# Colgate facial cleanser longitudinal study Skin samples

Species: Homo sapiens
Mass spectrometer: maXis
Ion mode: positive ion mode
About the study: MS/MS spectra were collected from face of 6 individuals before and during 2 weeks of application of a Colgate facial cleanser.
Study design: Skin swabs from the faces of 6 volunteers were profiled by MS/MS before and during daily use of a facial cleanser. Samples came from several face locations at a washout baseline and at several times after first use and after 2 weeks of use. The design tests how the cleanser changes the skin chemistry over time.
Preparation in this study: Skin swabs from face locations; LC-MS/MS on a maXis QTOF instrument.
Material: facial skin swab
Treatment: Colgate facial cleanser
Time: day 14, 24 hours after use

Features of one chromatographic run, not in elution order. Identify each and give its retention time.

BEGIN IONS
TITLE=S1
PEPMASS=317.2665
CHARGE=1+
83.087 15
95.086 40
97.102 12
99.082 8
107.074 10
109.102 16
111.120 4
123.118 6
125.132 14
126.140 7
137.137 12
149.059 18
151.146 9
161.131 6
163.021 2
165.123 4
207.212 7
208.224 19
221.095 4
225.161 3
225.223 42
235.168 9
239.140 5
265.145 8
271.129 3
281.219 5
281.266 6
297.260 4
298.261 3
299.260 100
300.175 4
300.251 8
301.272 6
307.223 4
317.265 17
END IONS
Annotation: Likely formula C18H36O4 ([M+H]+, ion C18H37O4+). Class: Glycerolipids. tR 6.8 min.
Assigned peaks: 317.265 C18H37O4+ (precursor) | 299.260 C18H35O3+ (H2O lost) | 161.131 C12H17+ | 125.132 C9H17+ | 109.102 C8H13+ | 97.102 C7H13+ | 95.086 C7H11+

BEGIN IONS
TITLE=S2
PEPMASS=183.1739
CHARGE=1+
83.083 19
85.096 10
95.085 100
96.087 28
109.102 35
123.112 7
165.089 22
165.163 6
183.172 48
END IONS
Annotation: Composition C12H23O+; not identified further. tR 6.3 min.
Assigned peaks: 183.172 C12H23O+ (precursor) | 165.163 C12H21+ (H2O lost) | 109.102 C8H13+ (C4H10O lost) | 95.085 C7H11+ (C5H12O lost)
Possible structures (probability): Geosmin, CC1CCCC2(C)CCCCC12O as [M+H]+: 9% | Dodecanoic acid, CCCCCCCCCCCC(=O)O as [M+H-H2O]+: 9% | something else: 82%

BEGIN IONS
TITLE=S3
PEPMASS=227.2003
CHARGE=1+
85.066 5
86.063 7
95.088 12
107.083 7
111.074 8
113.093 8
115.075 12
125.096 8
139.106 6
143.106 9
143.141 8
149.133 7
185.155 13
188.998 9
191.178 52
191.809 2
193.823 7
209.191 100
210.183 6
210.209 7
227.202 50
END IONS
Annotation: Likely formula C14H26O2 ([M+H]+, ion C14H27O2+). tR 6.5 min.
Assigned peaks: 227.202 C14H27O2+ (precursor) | 209.191 C14H25O+ (H2O lost) | 191.178 C14H23+ (2 H2O lost) | 149.133 C11H17+ (C3H10O2 lost) | 143.106 C8H15O2+ (C6H12 lost) | 125.096 C8H13O+ | 115.075 C6H11O2+ | 85.066 C5H9O+
Possible structures for C14H26O2 [M+H]+ (probability): delta-Tetradecalactone, CCCCCCCCCC1CCCC(=O)O1: 19% | gamma-Tetradecalactone, CCCCCCCCCCC1CCC(=O)O1: 7% | something else: 74%

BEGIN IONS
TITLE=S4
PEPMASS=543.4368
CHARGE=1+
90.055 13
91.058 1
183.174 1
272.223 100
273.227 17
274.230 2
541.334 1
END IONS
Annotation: Composition C30H59N2O6+; not identified further. Class: Carboxylic acids and derivatives. tR 5.8 min.
Assigned peaks: 272.223 C15H30NO3+ | 90.055 C3H8NO2+

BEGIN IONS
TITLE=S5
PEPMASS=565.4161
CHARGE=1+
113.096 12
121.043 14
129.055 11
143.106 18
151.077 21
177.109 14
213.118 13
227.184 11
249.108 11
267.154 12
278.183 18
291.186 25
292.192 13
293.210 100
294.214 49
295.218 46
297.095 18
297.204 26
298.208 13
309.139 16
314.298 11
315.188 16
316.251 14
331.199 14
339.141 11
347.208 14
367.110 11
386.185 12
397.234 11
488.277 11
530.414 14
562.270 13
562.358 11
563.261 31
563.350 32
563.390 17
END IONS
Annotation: Composition C30H58N2NaO6+; not identified further. Another ion of the same compound would help confirm this. tR 5.8 min.
Assigned peaks: 315.188 C13H28N2NaO5+ | 295.218 C20H27N2+ | 292.192 C17H26NO3+ | 143.106 C8H15O2+ | 129.055 C6H9O3+ | 113.096 C7H13O+
